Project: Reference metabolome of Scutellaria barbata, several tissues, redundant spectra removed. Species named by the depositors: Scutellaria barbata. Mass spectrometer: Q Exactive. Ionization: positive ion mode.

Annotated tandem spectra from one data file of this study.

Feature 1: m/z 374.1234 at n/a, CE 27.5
(70.0659) 94 [C4H8N+], (147.0442) 87 [C9H7O2+], (175.0390) 133 [C10H7O3+], (187.0389) 112 [C11H7O3+],
(193.0497) 134 [C10H9O4+], (221.0445) 1000 [C11H9O5+], (238.0710) 161 [C11H12NO5+], (339.0862) 244 [C19H15O6+ (H2O + NH3 lost)],
(356.1129) 197 [C19H18NO6+ (H2O lost)], (374.1233) 607 [C19H20NO7+ precursor]
Annotation?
Ion formula C19H20NO7+; adduct and structure open.

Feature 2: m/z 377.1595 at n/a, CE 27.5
(179.0340) 172 [C9H7O4+], (193.0494) 43 [C10H9O4+], (217.0858) 69 [C13H13O3+], (295.1320) 56,
(313.1437) 46 [C19H21O4+ (CH2O2 + H2O lost)], (323.1273) 47 [C20H19O4+ (3 H2O lost)], (331.1171) 67 [C18H19O6+ (C2H6O lost)], (359.1485) 1000 [C20H23O6+ (H2O lost)],
(360.1526) 69
What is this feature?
Likely formula C20H24O7 ([M+H]+, ion C20H25O7+).
Structure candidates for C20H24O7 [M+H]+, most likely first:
29% Ailanthone, C=C1C(O)C2(O)OCC34C(CC5C(C)=CC(=O)C(O)C5(C)C23)OC(=O)CC14
7% Demethoxydeacetoxypseudolaric acid b, CC(=CC=CC1(C)OC(=O)C23CC=C(C(=O)O)CCC2(O)C1CC3)C(=O)O
64% not listed

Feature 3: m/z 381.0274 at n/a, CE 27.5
(168.0054) 113 [C7H4O5+•], (183.0289) 104 [C8H7O5+], (186.0160) 57, (258.0525) 68,
(273.0756) 61 [C15H13O5+], (286.0470) 293 [C15H10O6+•], (301.0705) 1000 [C16H13O6+ (SO3 lost)], (302.0740) 62,
(381.0274) 141 [C16H13O9S+ precursor]
Identity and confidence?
Likely formula C16H12O9S ([M+H]+, ion C16H13O9S+).

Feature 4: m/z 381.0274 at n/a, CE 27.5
(168.0054) 117 [C7H4O5+•], (183.0289) 89 [C8H7O5+], (186.0159) 52, (258.0521) 68,
(273.0757) 57 [C15H13O5+], (286.0470) 330 [C15H10O6+•], (301.0704) 1000 [C16H13O6+ (SO3 lost)], (302.0738) 61,
(381.0271) 176 [C16H13O9S+ precursor]
Identity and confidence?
Likely formula C16H12O9S ([M+H]+, ion C16H13O9S+).

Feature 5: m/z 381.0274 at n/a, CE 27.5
(168.0054) 113 [C7H4O5+•], (183.0289) 99 [C8H7O5+], (186.0159) 49, (258.0523) 66,
(273.0756) 58 [C15H13O5+], (286.0470) 285 [C15H10O6+•], (301.0705) 1000 [C16H13O6+ (SO3 lost)], (302.0742) 54,
(381.0271) 162 [C16H13O9S+ precursor]
Best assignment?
Likely formula C16H12O9S ([M+H]+, ion C16H13O9S+).

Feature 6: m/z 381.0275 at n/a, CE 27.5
(111.0556) 56, (168.0053) 96, (183.0289) 90 [C8H7O5+], (186.0160) 68,
(258.0524) 51, (286.0469) 295 [C15H10O6+•], (301.0705) 1000 [C16H13O6+ (SO3 lost)], (302.0739) 60,
(381.0280) 106 [C16H13O9S+ precursor]
What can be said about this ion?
Likely formula C16H12O9S ([M+H]+, ion C16H13O9S+).

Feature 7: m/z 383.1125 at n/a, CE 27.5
(97.0652) 56 [C6H9O+], (119.0493) 78 [C8H7O+], (121.0286) 45 [C7H5O2+], (123.0078) 37,
(139.0025) 61, (257.0443) 174 [C14H9O5+], (285.0391) 128 [C15H9O6+ (C6H10O lost)], (286.0467) 373 [C15H10O6+•],
(287.0545) 479 [C15H11O6+ (C6H8O lost)], (383.1121) 1000 [C21H19O7+ precursor]
What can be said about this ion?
Ion formula C21H19O7+; adduct and structure open.

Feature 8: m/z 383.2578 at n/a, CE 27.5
(81.0705) 452 [C6H9+], (91.0547) 595 [C7H7+], (93.0704) 1000 [C7H9+], (105.0702) 842 [C8H9+],
(107.0859) 484 [C8H11+], (119.0858) 547 [C9H11+], (121.1014) 510 [C9H13+], (165.0910) 430,
(221.1533) 964, (383.2564) 605 [C25H35O3+ precursor]
Which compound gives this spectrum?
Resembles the [M+H-H2O]+ spectrum of 5-[2-(furan-3-yl)ethyl]-8-hydroxy-5,6,8a-trimethyl-3,4,4a,6,7,8-hexahydronaphthalene-1-carboxylic acid (CC1CC(O)C2(C)C(C(=O)O)=CCCC2C1(C)CCc1ccoc1, m/z 315.1955); the precursor differs by +C5H8. That gives C25H35O3+. The link is tentative.

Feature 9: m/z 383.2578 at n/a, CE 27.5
(91.0547) 507 [C7H7+], (93.0704) 1000 [C7H9+], (95.0860) 420 [C7H11+], (105.0702) 914 [C8H9+],
(107.0859) 464 [C8H11+], (119.0858) 628 [C9H11+], (145.1011) 385 [C11H13+], (157.1011) 462 [C12H13+],
(221.1534) 573, (383.2578) 767 [C25H35O3+ precursor]
Which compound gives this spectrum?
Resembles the [M+H-H2O]+ spectrum of 5-[2-(furan-3-yl)ethyl]-8-hydroxy-5,6,8a-trimethyl-3,4,4a,6,7,8-hexahydronaphthalene-1-carboxylic acid (CC1CC(O)C2(C)C(C(=O)O)=CCCC2C1(C)CCc1ccoc1, m/z 315.1955); the precursor differs by +C5H8. That gives C25H35O3+. The scaffold is a hypothesis.

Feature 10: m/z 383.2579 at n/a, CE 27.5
(91.0547) 432 [C7H7+], (93.0705) 1000 [C7H9+], (105.0703) 814 [C8H9+], (107.0859) 492 [C8H11+],
(119.0857) 567 [C9H11+], (121.1014) 453 [C9H13+], (145.1012) 422 [C11H13+], (165.0911) 441,
(221.1538) 672, (383.2575) 753 [C25H35O3+ precursor]
Annotation?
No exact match. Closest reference: 5-[2-(furan-3-yl)ethyl]-8-hydroxy-5,6,8a-trimethyl-3,4,4a,6,7,8-hexahydronaphthalene-1-carboxylic acid, CC1CC(O)C2(C)C(C(=O)O)=CCCC2C1(C)CCc1ccoc1 ([M+H-H2O]+ 315.1955), shifted by +68.0626 (+C5H8). Ion formula C25H35O3+. The scaffold is a hypothesis.

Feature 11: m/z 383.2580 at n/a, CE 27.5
(93.0704) 1000 [C7H9+], (105.0703) 750 [C8H9+], (107.0860) 453 [C8H11+], (119.0858) 549 [C9H11+],
(121.1014) 443 [C9H13+], (145.1012) 431 [C11H13+], (157.1014) 429 [C12H13+], (165.0911) 451,
(221.1535) 662, (383.2580) 731 [C25H35O3+ precursor]
Best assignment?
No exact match. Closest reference: 5-[2-(furan-3-yl)ethyl]-8-hydroxy-5,6,8a-trimethyl-3,4,4a,6,7,8-hexahydronaphthalene-1-carboxylic acid, CC1CC(O)C2(C)C(C(=O)O)=CCCC2C1(C)CCc1ccoc1 ([M+H-H2O]+ 315.1955), shifted by +68.0626 (+C5H8). Ion formula C25H35O3+. The link is tentative.

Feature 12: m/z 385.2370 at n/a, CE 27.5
(105.0701) 389 [C8H9+], (107.0858) 479 [C8H11+], (119.0856) 404 [C9H11+], (131.0854) 377 [C10H11+],
(145.1012) 456 [C11H13+], (151.0753) 865 [C9H11O2+], (159.1168) 469 [C12H15+], (187.1115) 368 [C13H15O+],
(205.1223) 701 [C13H17O2+], (385.2362) 1000 [C24H33O4+ precursor]
Annotation?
Ion formula C24H33O4+; adduct and structure open.

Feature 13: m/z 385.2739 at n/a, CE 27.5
(67.0550) 331 [C5H7+], (79.0549) 345 [C6H7+], (81.0706) 525 [C6H9+], (91.0547) 323 [C7H7+],
(93.0704) 479 [C7H9+], (95.0497) 1000 [C6H7O+], (95.0861) 469 [C7H11+], (105.0703) 487 [C8H9+],
(107.0860) 408 [C8H11+], (119.0858) 481 [C9H11+]
Best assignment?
Ion formula C25H37O3+; adduct and structure open.

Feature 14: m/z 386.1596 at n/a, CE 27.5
(111.0318) 55, (138.0184) 153 [C6H4NO3+], (166.0134) 247 [C7H4NO4+], (167.0213) 568 [C7H5NO4+•],
(185.0318) 323 [C7H7NO5+•], (222.0758) 295 [C11H12NO4+], (271.0837) 327 [C15H13NO4+•], (326.1383) 1000 [C19H20NO4+ (C2H4O2 lost)],
(327.1414) 83, (386.1592) 204 [C21H24NO6+ precursor]
Which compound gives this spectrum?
Ion formula probably C21H24NO6+.

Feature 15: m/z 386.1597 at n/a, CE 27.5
(103.0545) 77 [C8H7+], (131.0492) 226 [C9H7O+], (154.0862) 347 [C8H12NO2+], (166.0862) 98 [C9H12NO2+],
(204.0653) 67 [C11H10NO3+], (222.0758) 320 [C11H12NO4+], (240.0861) 67 [C11H14NO5+], (268.0814) 66 [C12H14NO6+],
(282.0970) 256 [C13H16NO6+], (386.1594) 1000 [C21H24NO6+ precursor]
What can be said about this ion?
Likely formula C21H23NO6 ([M+H]+, ion C21H24NO6+).

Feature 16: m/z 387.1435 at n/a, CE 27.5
(67.0187) 116 [C4H3O+], (121.0286) 378 [C7H5O2+], (229.0494) 233 [C13H9O4+], (239.0701) 426 [C15H11O3+],
(291.1013) 179 [C19H15O3+ (C2H8O4 lost)], (309.1113) 147, (327.1225) 214 [C19H19O5+ (C2H4O2 lost)], (337.1068) 186 [C20H17O5+ (CH6O2 lost)],
(355.1174) 137 [C20H19O6+ (CH4O lost)], (369.1330) 1000 [C21H21O6+ (H2O lost)]
Identity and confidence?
Likely formula C21H22O7 ([M+H]+, ion C21H23O7+).

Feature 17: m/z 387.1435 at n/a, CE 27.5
(71.0499) 92 [C4H7O+], (121.0286) 434 [C7H5O2+], (239.0702) 107 [C15H11O3+], (247.0596) 85 [C13H11O5+],
(252.0778) 105 [C16H12O3+•], (281.1169) 362 [C18H17O3+], (299.1278) 132 [C18H19O4+ (C3H4O3 lost)], (309.1118) 167 [C19H17O4+ (C2H6O3 lost)],
(327.1224) 1000 [C19H19O5+ (C2H4O2 lost)], (387.1434) 114 [C21H23O7+ precursor]
Best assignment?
Likely formula C21H22O7 ([M+H]+, ion C21H23O7+).

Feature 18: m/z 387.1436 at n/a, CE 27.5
(121.0286) 426 [C7H5O2+], (137.0596) 1000 [C8H9O2+], (181.0494) 232 [C9H9O4+], (191.0701) 233 [C11H11O3+],
(229.0495) 252 [C13H9O4+], (239.0700) 525 [C15H11O3+], (327.1225) 210 [C19H19O5+ (C2H4O2 lost)], (341.1382) 212 [C20H21O5+ (CH2O2 lost)],
(369.1328) 847 [C21H21O6+ (H2O lost)], (387.1434) 358 [C21H23O7+ precursor]
Identity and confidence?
Ion formula C21H23O7+; adduct and structure open.

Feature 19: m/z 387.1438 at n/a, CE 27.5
(67.0187) 123 [C4H3O+], (121.0286) 340 [C7H5O2+], (229.0495) 261 [C13H9O4+], (239.0701) 426 [C15H11O3+],
(247.0597) 110 [C13H11O5+], (281.1164) 103, (291.1015) 158 [C19H15O3+ (C2H8O4 lost)], (309.1115) 123 [C19H17O4+ (C2H6O3 lost)],
(337.1070) 185 [C20H17O5+ (CH6O2 lost)], (369.1332) 1000 [C21H21O6+ (H2O lost)]
Identity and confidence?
Likely formula C21H22O7 ([M+H]+, ion C21H23O7+).

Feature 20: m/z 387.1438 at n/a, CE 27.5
(91.0549) 146 [C7H7+], (119.0493) 177 [C8H7O+], (137.0598) 1000 [C8H9O2+], (145.0649) 136 [C10H9O+],
(147.0441) 276 [C9H7O2+], (151.0392) 145 [C8H7O3+], (167.0702) 272 [C9H11O3+], (181.0497) 134 [C9H9O4+],
(233.0806) 210 [C13H13O4+], (387.1441) 201 [C21H23O7+ precursor]
Annotation?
Ion formula C21H23O7+; adduct and structure open.

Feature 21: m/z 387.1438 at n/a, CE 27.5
(103.0546) 274 [C8H7+], (131.0493) 291 [C9H7O+], (137.0597) 1000 [C8H9O2+], (148.0518) 161 [C9H8O2+•],
(151.0391) 697 [C8H7O3+], (163.0754) 244 [C10H11O2+], (167.0703) 216 [C9H11O3+], (181.0495) 720 [C9H9O4+],
(191.0703) 923 [C11H11O3+], (387.1435) 342 [C21H23O7+ precursor]
Identity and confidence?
Ion formula C21H23O7+; adduct and structure open.

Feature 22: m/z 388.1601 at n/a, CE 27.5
(69.0342) 43 [C4H5O+], (85.0290) 137 [C4H5O2+], (87.0082) 57 [C3H3O3+], (97.0289) 44 [C5H5O2+],
(105.0185) 61 [C3H5O4+], (105.0702) 1000 [C8H9+], (106.0736) 40, (109.0286) 48 [C6H5O2+],
(127.0391) 87 [C6H7O3+], (343.1178) 51
What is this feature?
Likely formula C17H22O9 ([M+NH4]+, ion C17H26NO9+).
Structure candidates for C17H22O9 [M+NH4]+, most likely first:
19% CC(OC1OC(COC(=O)CC(=O)O)C(O)C(O)C1O)c1ccccc1 (in silico)
3% O=C(O)CC(=O)OCC1OC(OCCc2ccccc2)C(O)C(O)C1O (in silico)
78% not listed

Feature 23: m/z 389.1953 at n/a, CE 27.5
(69.0342) 793 [C4H5O+], (81.0341) 347 [C5H5O+], (83.0497) 598 [C5H7O+], (91.0547) 261 [C7H7+],
(105.0702) 312 [C8H9+], (111.0443) 1000 [C6H7O2+], (131.0856) 457 [C10H11+], (145.1012) 350 [C11H13+],
(173.1324) 674 [C13H17+], (389.1953) 280 [C22H29O6+ precursor]
What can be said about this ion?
Ion formula C22H29O6+; adduct and structure open.

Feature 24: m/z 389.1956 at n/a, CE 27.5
(69.0343) 679 [C4H5O+], (81.0341) 358 [C5H5O+], (83.0498) 532 [C5H7O+], (91.0547) 261 [C7H7+],
(105.0703) 255 [C8H9+], (111.0444) 1000 [C6H7O2+], (131.0856) 369 [C10H11+], (145.1011) 337 [C11H13+],
(173.1325) 619 [C13H17+], (389.1949) 247 [C22H29O6+ precursor]
What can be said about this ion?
Ion formula C22H29O6+; adduct and structure open.

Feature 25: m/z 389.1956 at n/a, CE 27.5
(69.0343) 648 [C4H5O+], (81.0341) 323 [C5H5O+], (83.0498) 544 [C5H7O+], (91.0547) 269 [C7H7+],
(105.0702) 283 [C8H9+], (111.0443) 1000 [C6H7O2+], (131.0856) 414 [C10H11+], (145.1011) 364 [C11H13+],
(173.1325) 691 [C13H17+], (389.1951) 263 [C22H29O6+ precursor]
What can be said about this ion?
Ion formula C22H29O6+; adduct and structure open.

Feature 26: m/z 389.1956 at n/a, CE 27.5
(55.0551) 265 [C4H7+], (69.0343) 769 [C4H5O+], (81.0342) 337 [C5H5O+], (83.0498) 584 [C5H7O+],
(105.0703) 280 [C8H9+], (111.0444) 1000 [C6H7O2+], (131.0857) 410 [C10H11+], (145.1011) 330 [C11H13+],
(173.1325) 664 [C13H17+], (389.1946) 323 [C22H29O6+ precursor]
Identity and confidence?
Ion formula C22H29O6+; adduct and structure open.

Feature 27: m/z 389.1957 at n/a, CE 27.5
(69.0342) 641 [C4H5O+], (81.0340) 313 [C5H5O+], (83.0497) 539 [C5H7O+], (105.0703) 273 [C8H9+],
(111.0443) 1000 [C6H7O2+], (117.0701) 236 [C9H9+], (131.0855) 434 [C10H11+], (145.1011) 323 [C11H13+],
(173.1325) 664 [C13H17+], (389.1950) 278 [C22H29O6+ precursor]
What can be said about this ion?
Ion formula C22H29O6+; adduct and structure open.

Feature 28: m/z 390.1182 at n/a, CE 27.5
(103.0546) 347 [C8H7+], (131.0492) 1000 [C9H7O+], (157.0131) 74 [C6H5O5+], (179.0338) 50 [C9H7O4+],
(243.0654) 52 [C14H11O4+], (354.0973) 65 [C19H16NO6+ (2 H2O lost)], (372.1077) 54 [C19H18NO7+ (H2O lost)]
Identity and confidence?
Ion formula C19H20NO8+; adduct and structure open.

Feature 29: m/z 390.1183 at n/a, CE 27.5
(103.0547) 325 [C8H7+], (131.0492) 1000 [C9H7O+], (157.0131) 76 [C6H5O5+], (243.0652) 47 [C14H11O4+],
(354.0963) 53, (372.1077) 40 [C19H18NO7+ (H2O lost)]
Which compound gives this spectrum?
Ion formula C19H20NO8+; adduct and structure open.

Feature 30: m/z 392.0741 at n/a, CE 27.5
(69.0343) 82 [C4H5O+], (81.0341) 69 [C5H5O+], (85.0290) 92 [C4H5O2+], (87.0082) 51 [C3H3O3+],
(90.0344) 54 [C6H4N+], (97.0289) 146 [C5H5O2+], (126.0106) 735 [C6H5ClN+], (126.0550) 59 [C6H8NO2+],
(127.0391) 93 [C6H7O3+], (144.0210) 1000 [C6H7ClNO+]
Annotation?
Likely formula C15H18ClNO9 ([M+H]+, ion C15H19ClNO9+).
Structure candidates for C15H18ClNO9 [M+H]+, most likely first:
22% O=C(O)CC(=O)OCC1OC(OCc2ccc(Cl)nc2)C(O)C(O)C1O (in silico)
78% not listed

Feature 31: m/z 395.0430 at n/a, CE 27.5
(231.0399) 212, (254.0573) 86, (271.0599) 206 [C15H11O5+], (282.0519) 84,
(299.0548) 240 [C16H11O6+ (CH4O3S lost)], (300.0624) 235 [C16H12O6+•], (315.0859) 1000 [C17H15O6+ (SO3 lost)], (335.1027) 82,
(363.0973) 67, (395.0431) 158 [C17H15O9S+ precursor]
Annotation?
Likely formula C17H14O9S ([M+H]+, ion C17H15O9S+).

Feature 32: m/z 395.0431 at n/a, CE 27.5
(231.0400) 96, (254.0574) 56, (271.0599) 150 [C15H11O5+], (282.0523) 66,
(299.0549) 185 [C16H11O6+ (CH4O3S lost)], (300.0626) 210 [C16H12O6+•], (315.0860) 1000 [C17H15O6+ (SO3 lost)], (316.0892) 66,
(335.1027) 52, (395.0431) 146 [C17H15O9S+ precursor]
What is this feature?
Likely formula C17H14O9S ([M+H]+, ion C17H15O9S+).

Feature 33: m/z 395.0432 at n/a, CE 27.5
(254.0571) 62, (271.0600) 141 [C15H11O5+], (282.0519) 58, (283.0593) 42,
(287.0911) 46 [C16H15O5+], (299.0549) 171 [C16H11O6+ (CH4O3S lost)], (300.0625) 247 [C16H12O6+•], (315.0860) 1000 [C17H15O6+ (SO3 lost)],
(316.0895) 56, (395.0428) 175 [C17H15O9S+ precursor]
Best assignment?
Likely formula C17H14O9S ([M+H]+, ion C17H15O9S+).

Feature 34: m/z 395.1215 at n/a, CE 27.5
(89.0390) 42, (116.0497) 246 [C8H6N+], (117.0579) 90, (134.0600) 90 [C8H8NO+],
(145.0258) 388 [C7H4F3+ (*c1cccc(C(F)(F)F)c1)], (148.0756) 227 [C9H10NO+], (173.0320) 113 [C7H4F3N2+], (186.0524) 1000 [C9H7F3N+ (*N=C(C)c1cccc(C(F)(F)F)c1)],
(231.0399) 61
What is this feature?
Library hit: Trifloxystrobin CGA 321113; C19H17F3N2O4; [M+H]+; C(=O)(O)C(=NOC)c1ccccc1CON=C(C)c1cccc(C(F)(F)F)c1.

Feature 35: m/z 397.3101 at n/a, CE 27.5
(81.0705) 1000 [C6H9+], (93.0704) 672 [C7H9+], (95.0860) 628 [C7H11+], (105.0702) 705 [C8H9+],
(107.0859) 773 [C8H11+], (109.1015) 483 [C8H13+], (119.0857) 693 [C9H11+], (133.1012) 486 [C10H13+],
(337.2888) 624 [C25H37+ (C2H4O2 lost)], (397.3102) 443 [C27H41O2+ precursor]
What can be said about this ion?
Ion formula C27H41O2+; adduct and structure open.
Structure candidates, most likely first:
22% 3beta,7alpha-Dihydroxy-5-cholestenoate, CC(CCCC(C)C1CCC2C3C(O)C=C4CC(O)CCC4(C)C3CCC12C)C(=O)O as [M+H-2H2O]+
4% CC(CCCC(C)C1CCC2C3C=CC4=CC(O)CCC4(C)C3CCC12C)C(=O)O as [M+H-H2O]+
4% 3beta,4beta-dihydroxycholest-5-en-26-oate, CC(CCCC(C)C1CCC2C3CC=C4C(O)C(O)CCC4(C)C3CCC12C)C(=O)O as [M+H-2H2O]+
70% not listed

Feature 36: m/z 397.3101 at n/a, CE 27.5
(81.0705) 672 [C6H9+], (93.0704) 743 [C7H9+], (95.0861) 455 [C7H11+], (105.0702) 548 [C8H9+],
(107.0858) 679 [C8H11+], (119.0858) 1000 [C9H11+], (121.1016) 352 [C9H13+], (133.1012) 347 [C10H13+],
(147.1168) 351 [C11H15+], (337.2884) 377 [C25H37+ (C2H4O2 lost)]
What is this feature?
Ion formula C27H41O2+; adduct and structure open.
Structure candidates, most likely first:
22% 3beta,7alpha-Dihydroxy-5-cholestenoate, CC(CCCC(C)C1CCC2C3C(O)C=C4CC(O)CCC4(C)C3CCC12C)C(=O)O as [M+H-2H2O]+
4% CC(CCCC(C)C1CCC2C3C=CC4=CC(O)CCC4(C)C3CCC12C)C(=O)O as [M+H-H2O]+
4% 3beta,4beta-dihydroxycholest-5-en-26-oate, CC(CCCC(C)C1CCC2C3CC=C4C(O)C(O)CCC4(C)C3CCC12C)C(=O)O as [M+H-2H2O]+
70% not listed

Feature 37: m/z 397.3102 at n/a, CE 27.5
(79.0549) 440 [C6H7+], (81.0705) 924 [C6H9+], (91.0547) 403 [C7H7+], (93.0704) 1000 [C7H9+],
(95.0861) 635 [C7H11+], (105.0702) 929 [C8H9+], (107.0858) 861 [C8H11+], (119.0859) 669 [C9H11+],
(121.1014) 450 [C9H13+], (159.1168) 546 [C12H15+]
Identity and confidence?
Ion formula C27H41O2+; adduct and structure open. Likely class: Steroids and steroid derivatives.
Structure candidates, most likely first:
22% 3beta,7alpha-Dihydroxy-5-cholestenoate, CC(CCCC(C)C1CCC2C3C(O)C=C4CC(O)CCC4(C)C3CCC12C)C(=O)O as [M+H-2H2O]+
4% CC(CCCC(C)C1CCC2C3C=CC4=CC(O)CCC4(C)C3CCC12C)C(=O)O as [M+H-H2O]+
4% 3beta,4beta-dihydroxycholest-5-en-26-oate, CC(CCCC(C)C1CCC2C3CC=C4C(O)C(O)CCC4(C)C3CCC12C)C(=O)O as [M+H-2H2O]+
70% not listed

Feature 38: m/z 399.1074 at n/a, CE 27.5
(121.0286) 431 [C7H5O2+], (145.0285) 90 [C9H5O2+], (163.0391) 82 [C9H7O3+], (267.0650) 140 [C16H11O4+],
(273.0391) 125 [C14H9O6+], (277.0858) 205 [C18H13O3+], (293.1170) 295 [C19H17O3+], (309.1117) 82 [C19H17O4+ (C2H2O4 lost)],
(337.1072) 99 [C20H17O5+ (CH2O3 lost)], (399.1075) 1000 [C21H19O8+ precursor]
What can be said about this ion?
Ion formula C21H19O8+; adduct and structure open.
